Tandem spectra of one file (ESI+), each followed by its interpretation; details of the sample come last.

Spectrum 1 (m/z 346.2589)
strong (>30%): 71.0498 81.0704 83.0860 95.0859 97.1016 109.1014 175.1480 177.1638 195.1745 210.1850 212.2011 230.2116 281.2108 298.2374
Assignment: The ion is C18H36NO5+. Confidence 0.93. Retention time: 3.6 min.
Assigned peaks: 281.2108: C17H29O3+ loss of CH7NO2 | 230.2116: C13H28NO2+ loss of C5H8O3 | 212.2011: C13H26NO+ loss of C5H10O4 | 210.1850: C13H24NO+ loss of C5H12O4 | 195.1745: C13H23O+ loss of C5H13NO4 | 177.1638: C13H21+ loss of C5H15NO5 | 175.1480: C13H19+ loss of C5H17NO5 | 109.1014: C8H13+ | 97.1016: C7H13+ | 95.0859: C7H11+ | 83.0860: C6H11+ | 81.0704: C6H9+ | 71.0498: C4H7O+

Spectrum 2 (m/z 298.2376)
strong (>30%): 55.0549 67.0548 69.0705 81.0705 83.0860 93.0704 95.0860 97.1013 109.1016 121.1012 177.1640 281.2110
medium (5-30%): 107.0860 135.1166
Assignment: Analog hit: FA 18:2;O | [M+H]+ | delta +0.9952 | +N -CH. That gives C17H31NO3 ([M+H]+). The scaffold is a hypothesis. May be an in-source fragment of scan 1. Retention time: 3.6 min.
Assigned peaks: 135.1166: C10H15+ loss of C7H17NO3 | 121.1012: C9H13+ loss of C8H19NO3 | 109.1016: C8H13+ loss of C9H19NO3 | 107.0860: C8H11+ loss of C9H21NO3 | 97.1013: C7H13+ | 95.0860: C7H11+ | 93.0704: C7H9+ | 83.0860: C6H11+ | 81.0705: C6H9+ | 69.0705: C5H9+ | 67.0548: C5H7+ | 55.0549: C4H7+

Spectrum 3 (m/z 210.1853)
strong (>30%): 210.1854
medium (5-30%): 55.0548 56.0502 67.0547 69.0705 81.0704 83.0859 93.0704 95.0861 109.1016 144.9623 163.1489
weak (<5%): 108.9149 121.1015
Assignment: The ion is C13H24NO+. Confidence 0.99. Possibly an in-source product of scan 1. Retention time: 3.6 min.
Assigned peaks: 210.1854: C13H24NO+ precursor | 163.1489: C12H19+ loss of CH5NO | 121.1015: C9H13+ loss of C4H11NO | 109.1016: C8H13+ loss of C5H11NO | 95.0861: C7H11+ loss of C6H13NO | 93.0704: C7H9+ loss of C6H15NO | 83.0859: C6H11+ loss of C7H13NO | 81.0704: C6H9+ loss of C7H15NO | 69.0705: C5H9+ loss of C8H15NO | 67.0547: C5H7+ loss of C8H17NO | 56.0502: C3H6N+ loss of C10H18O | 55.0548: C4H7+ loss of C9H17NO

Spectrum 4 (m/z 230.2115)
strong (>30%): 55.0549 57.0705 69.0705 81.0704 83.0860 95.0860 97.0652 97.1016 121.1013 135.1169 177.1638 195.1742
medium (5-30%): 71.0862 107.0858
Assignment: Ion C13H28NO2+, likely [M+H]+ of C13H27NO2; structure open. Confidence 0.82. Retention time: 3.7 min.
Chance of each structure for C13H27NO2 [M+H]+: NC(=O)CCCCCCCCCCCCO (in silico) 0.07 | 13-amino-tridecanoic acid, NCCCCCCCCCCCCC(=O)O 0.05 | 12-aminotridecanoic acid, CC(N)CCCCCCCCCCC(=O)O 0.05 | not listed 0.83
Assigned peaks: 195.1742: C13H23O+ loss of H2O + NH3 | 177.1638: C13H21+ loss of 2 H2O + NH3 | 135.1169: C10H15+ loss of C3H13NO2 | 121.1013: C9H13+ loss of C4H15NO2 | 107.0858: C8H11+ loss of C5H17NO2 | 97.1016: C7H13+ loss of C6H15NO2 | 97.0652: C6H9O+ loss of C7H19NO | 95.0860: C7H11+ loss of C6H17NO2 | 83.0860: C6H11+ loss of C7H17NO2 | 81.0704: C6H9+ loss of C7H19NO2 | 71.0862: C5H11+ loss of C8H17NO2 | 69.0705: C5H9+ loss of C8H19NO2 | 57.0705: C4H9+ loss of C9H19NO2 | 55.0549: C4H7+ loss of C9H21NO2

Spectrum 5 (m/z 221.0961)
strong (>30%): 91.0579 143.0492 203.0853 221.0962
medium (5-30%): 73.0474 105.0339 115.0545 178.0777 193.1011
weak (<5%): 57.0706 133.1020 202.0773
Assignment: Ion C16H13O+, likely [M+H]+ of C16H12O; structure open. Confidence 0.95. Retention time: 3.7 min.
Assigned peaks: 221.0962: C16H13O+ precursor | 203.0853: C16H11+ loss of H2O | 202.0773: C16H10+• | 193.1011: C15H13+ loss of CO | 178.0777: C14H10+• | 143.0492: C10H7O+ loss of C6H6 | 115.0545: C9H7+ loss of C7H6O | 105.0339: C7H5O+ loss of C9H8

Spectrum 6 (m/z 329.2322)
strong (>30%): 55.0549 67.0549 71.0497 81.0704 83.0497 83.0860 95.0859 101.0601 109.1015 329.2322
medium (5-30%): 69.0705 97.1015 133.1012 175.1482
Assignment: The ion is C18H33O5+. Confidence 0.99. Retention time: 3.8 min.
Assigned peaks: 329.2322: C18H33O5+ precursor | 175.1482: C13H19+ loss of C5H14O5 | 133.1012: C10H13+ loss of C8H20O5 | 109.1015: C8H13+ | 101.0601: C5H9O2+ | 97.1015: C7H13+ | 95.0859: C7H11+ | 83.0860: C6H11+ | 83.0497: C5H7O+ | 81.0704: C6H9+ | 71.0497: C4H7O+ | 69.0705: C5H9+ | 67.0549: C5H7+ | 55.0549: C4H7+

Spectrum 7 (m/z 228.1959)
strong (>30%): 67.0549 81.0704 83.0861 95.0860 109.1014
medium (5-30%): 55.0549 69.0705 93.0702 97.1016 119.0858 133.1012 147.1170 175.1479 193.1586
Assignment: The ion is C13H26NO2+. Confidence 1.00. Retention time: 4.0 min.
Assigned peaks: 193.1586: C13H21O+ loss of H2O + NH3 | 175.1479: C13H19+ loss of 2 H2O + NH3 | 147.1170: C11H15+ loss of C2H11NO2 | 133.1012: C10H13+ loss of C3H13NO2 | 119.0858: C9H11+ loss of C4H15NO2 | 109.1014: C8H13+ loss of C5H13NO2 | 97.1016: C7H13+ loss of C6H13NO2 | 95.0860: C7H11+ loss of C6H15NO2 | 93.0702: C7H9+ loss of C6H17NO2 | 83.0861: C6H11+ loss of C7H15NO2 | 81.0704: C6H9+ loss of C7H17NO2 | 69.0705: C5H9+ loss of C8H17NO2 | 67.0549: C5H7+ loss of C8H19NO2 | 55.0549: C4H7+ loss of C9H19NO2

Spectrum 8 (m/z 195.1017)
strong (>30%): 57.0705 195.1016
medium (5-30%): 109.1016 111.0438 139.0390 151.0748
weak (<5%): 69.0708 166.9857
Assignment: Ion C11H15O3+, likely [M+H]+ of C11H14O3; structure open. Confidence 0.93. Retention time: 4.0 min.
Assigned peaks: 195.1016: C11H15O3+ precursor | 151.0748: C9H11O2+ loss of C2H4O | 139.0390: C7H7O3+ loss of C4H8 | 111.0438: C6H7O2+ loss of C5H8O | 109.1016: C8H13+ loss of C3H2O3 | 57.0705: C4H9+ loss of C7H6O3

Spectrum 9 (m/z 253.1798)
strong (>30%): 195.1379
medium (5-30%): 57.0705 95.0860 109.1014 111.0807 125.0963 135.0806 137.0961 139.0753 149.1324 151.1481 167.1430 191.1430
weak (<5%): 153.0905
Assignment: Ion C15H25O3+, likely [M+H]+ of C15H24O3; structure open. Confidence 0.93. Retention time: 4.1 min.
Assigned peaks: 195.1379: C12H19O2+ loss of C3H6O | 191.1430: C13H19O+ loss of C2H6O2 | 167.1430: C11H19O+ loss of C4H6O2 | 153.0905: C9H13O2+ loss of C6H12O | 151.1481: C11H19+ loss of C4H6O3 | 149.1324: C11H17+ loss of C4H8O3 | 139.0753: C8H11O2+ loss of C7H14O | 137.0961: C9H13O+ loss of C6H12O2 | 135.0806: C9H11O+ loss of C6H14O2 | 125.0963: C8H13O+ loss of C7H12O2 | 111.0807: C7H11O+ loss of C8H14O2 | 109.1014: C8H13+ loss of C7H12O3 | 95.0860: C7H11+ loss of C8H14O3 | 57.0705: C4H9+ loss of C11H16O3

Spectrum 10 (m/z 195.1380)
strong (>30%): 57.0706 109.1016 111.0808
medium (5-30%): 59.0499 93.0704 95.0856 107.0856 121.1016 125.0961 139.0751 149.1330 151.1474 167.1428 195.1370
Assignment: The ion is C12H19O2+. Confidence 1.00. Retention time: 4.1 min.
Assigned peaks: 195.1370: C12H19O2+ precursor | 167.1428: C11H19O+ loss of CO | 149.1330: C11H17+ loss of CH2O2 | 139.0751: C8H11O2+ loss of C4H8 | 125.0961: C8H13O+ loss of C4H6O | 121.1016: C9H13+ loss of C3H6O2 | 111.0808: C7H11O+ loss of C5H8O | 109.1016: C8H13+ loss of C4H6O2 | 107.0856: C8H11+ loss of C4H8O2 | 95.0856: C7H11+ loss of C5H8O2 | 93.0704: C7H9+ loss of C5H10O2 | 59.0499: C3H7O+ loss of C9H12O | 57.0706: C4H9+ loss of C8H10O2

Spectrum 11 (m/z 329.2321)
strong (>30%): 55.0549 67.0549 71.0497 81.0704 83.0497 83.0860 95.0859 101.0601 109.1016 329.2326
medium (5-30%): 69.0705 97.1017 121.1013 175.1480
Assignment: The ion is C18H33O5+. Confidence 0.99. Retention time: 4.2 min.
Assigned peaks: 329.2326: C18H33O5+ precursor | 175.1480: C13H19+ loss of C5H14O5 | 121.1013: C9H13+ | 109.1016: C8H13+ | 101.0601: C5H9O2+ | 97.1017: C7H13+ | 95.0859: C7H11+ | 83.0860: C6H11+ | 83.0497: C5H7O+ | 81.0704: C6H9+ | 71.0497: C4H7O+ | 69.0705: C5H9+ | 67.0549: C5H7+ | 55.0549: C4H7+

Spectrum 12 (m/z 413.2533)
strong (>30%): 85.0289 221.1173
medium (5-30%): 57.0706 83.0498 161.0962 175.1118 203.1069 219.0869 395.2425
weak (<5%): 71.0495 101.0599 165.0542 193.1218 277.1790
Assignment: Best ion formula, uncertain: C22H37O7+. Confidence 0.83. Retention time: 4.3 min.
Assigned peaks: 221.1173: C13H17O3+ loss of C9H20O4 | 219.0869: C9H15O6+ loss of C13H22O | 203.1069: C13H15O2+ | 175.1118: C12H15O+ | 161.0962: C11H13O+ | 85.0289: C4H5O2+ | 83.0498: C5H7O+ | 57.0706: C4H9+

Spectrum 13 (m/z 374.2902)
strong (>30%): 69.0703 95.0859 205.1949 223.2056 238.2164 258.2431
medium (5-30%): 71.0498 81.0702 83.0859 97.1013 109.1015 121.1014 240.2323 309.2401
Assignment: Best ion formula, uncertain: C20H40NO5+. Confidence 0.70. Retention time: 4.3 min.
Assigned peaks: 258.2431: C15H32NO2+ loss of C5H8O3 | 240.2323: C15H30NO+ loss of C5H10O4 | 238.2164: C15H28NO+ loss of C5H12O4 | 223.2056: C15H27O+ loss of C5H13NO4 | 205.1949: C15H25+ loss of C5H15NO5 | 121.1014: C9H13+ | 109.1015: C8H13+ | 97.1013: C7H13+ | 95.0859: C7H11+ | 83.0859: C6H11+ | 81.0702: C6H9+ | 71.0498: C4H7O+ | 69.0703: C5H9+

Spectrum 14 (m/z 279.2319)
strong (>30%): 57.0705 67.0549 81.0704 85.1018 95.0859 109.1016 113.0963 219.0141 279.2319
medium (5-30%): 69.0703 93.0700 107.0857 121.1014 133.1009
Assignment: The ion is C18H31O2+. Confidence 1.00. Retention time: 4.4 min.
Assigned peaks: 279.2319: C18H31O2+ precursor | 133.1009: C10H13+ loss of C8H18O2 | 121.1014: C9H13+ loss of C9H18O2 | 113.0963: C7H13O+ loss of C11H18O | 109.1016: C8H13+ loss of C10H18O2 | 107.0857: C8H11+ loss of C10H20O2 | 95.0859: C7H11+ loss of C11H20O2 | 93.0700: C7H9+ loss of C11H22O2 | 85.1018: C6H13+ loss of C12H18O2 | 81.0704: C6H9+ loss of C12H22O2 | 69.0703: C5H9+ | 67.0549: C5H7+ | 57.0705: C4H9+

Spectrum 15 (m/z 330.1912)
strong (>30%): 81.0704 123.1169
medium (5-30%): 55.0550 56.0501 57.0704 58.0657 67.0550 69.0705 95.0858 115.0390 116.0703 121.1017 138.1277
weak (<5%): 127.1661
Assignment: The ion is C16H28NO6+. Confidence 1.00. Retention time: 4.5 min.
Assigned peaks: 138.1277: C9H16N+ loss of C7H12O6 | 123.1169: C9H15+ | 121.1017: C9H13+ | 116.0703: C5H10NO2+ | 115.0390: C5H7O3+ | 95.0858: C7H11+ | 81.0704: C6H9+ | 69.0705: C5H9+ | 67.0550: C5H7+ | 58.0657: C3H8N+ | 57.0704: C4H9+ | 56.0501: C3H6N+ | 55.0550: C4H7+

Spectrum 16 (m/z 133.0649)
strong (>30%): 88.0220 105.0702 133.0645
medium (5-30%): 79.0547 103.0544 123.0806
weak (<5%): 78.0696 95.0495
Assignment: The ion is C9H9O+. Possibly formed in the source. Confidence 1.00. Retention time: 4.6 min.
Assigned peaks: 133.0645: C9H9O+ precursor | 105.0702: C8H9+ loss of CO | 103.0544: C8H7+ loss of CH2O | 95.0495: C6H7O+ loss of C3H2 | 79.0547: C6H7+ loss of C3H2O

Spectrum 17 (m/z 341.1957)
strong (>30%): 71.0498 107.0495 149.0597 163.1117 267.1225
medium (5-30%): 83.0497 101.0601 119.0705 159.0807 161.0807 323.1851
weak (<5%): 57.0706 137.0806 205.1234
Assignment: The ion is C18H29O6+. Confidence 1.00. Retention time: 4.6 min.
Assigned peaks: 267.1225: C14H19O5+ loss of C4H10O | 163.1117: C11H15O+ loss of C7H14O5 | 161.0807: C7H13O4+ loss of C11H16O2 | 159.0807: C11H11O+ loss of C7H18O5 | 149.0597: C9H9O2+ loss of C9H20O4 | 137.0806: C5H13O4+ | 119.0705: C5H11O3+ | 107.0495: C7H7O+ | 101.0601: C5H9O2+ | 83.0497: C5H7O+ | 71.0498: C4H7O+ | 57.0706: C4H9+

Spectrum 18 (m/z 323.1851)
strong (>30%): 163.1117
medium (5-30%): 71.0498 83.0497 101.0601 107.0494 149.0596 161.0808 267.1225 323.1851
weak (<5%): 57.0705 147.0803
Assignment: Best ion formula, uncertain: C18H27O5+. Confidence 0.60. Possibly an in-source product of scan 17. Retention time: 4.6 min.
Assigned peaks: 323.1851: C18H27O5+ precursor | 267.1225: C14H19O5+ loss of C4H8 | 163.1117: C11H15O+ loss of C7H12O4 | 161.0808: C7H13O4+ loss of C11H14O | 149.0596: C9H9O2+ loss of C9H18O3 | 107.0494: C7H7O+ | 101.0601: C5H9O2+ | 83.0497: C5H7O+ | 71.0498: C4H7O+ | 57.0705: C4H9+

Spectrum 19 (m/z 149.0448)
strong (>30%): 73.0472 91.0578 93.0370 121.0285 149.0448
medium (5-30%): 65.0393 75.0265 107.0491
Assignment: Unassigned. Retention time: 4.6 min.

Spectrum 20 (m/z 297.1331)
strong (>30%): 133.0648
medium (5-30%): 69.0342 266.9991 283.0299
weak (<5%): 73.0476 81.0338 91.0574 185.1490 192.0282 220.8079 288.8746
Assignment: Ion C15H21O6+, likely [M+H]+ of C15H20O6; structure open. Confidence 0.93. Retention time: 4.6 min.
Assigned peaks: 133.0648: C9H9O+ loss of C6H12O5 | 69.0342: C4H5O+

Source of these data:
Organism or sample type: Escherichia coli
Mass spectrometer: Q Exactive HF
Sample metadata: extract: ethyl acetate, resuspended in 50% methanol; genotype: wild type; material: cell extract; strain: BW25113; treatment: no protein control
Data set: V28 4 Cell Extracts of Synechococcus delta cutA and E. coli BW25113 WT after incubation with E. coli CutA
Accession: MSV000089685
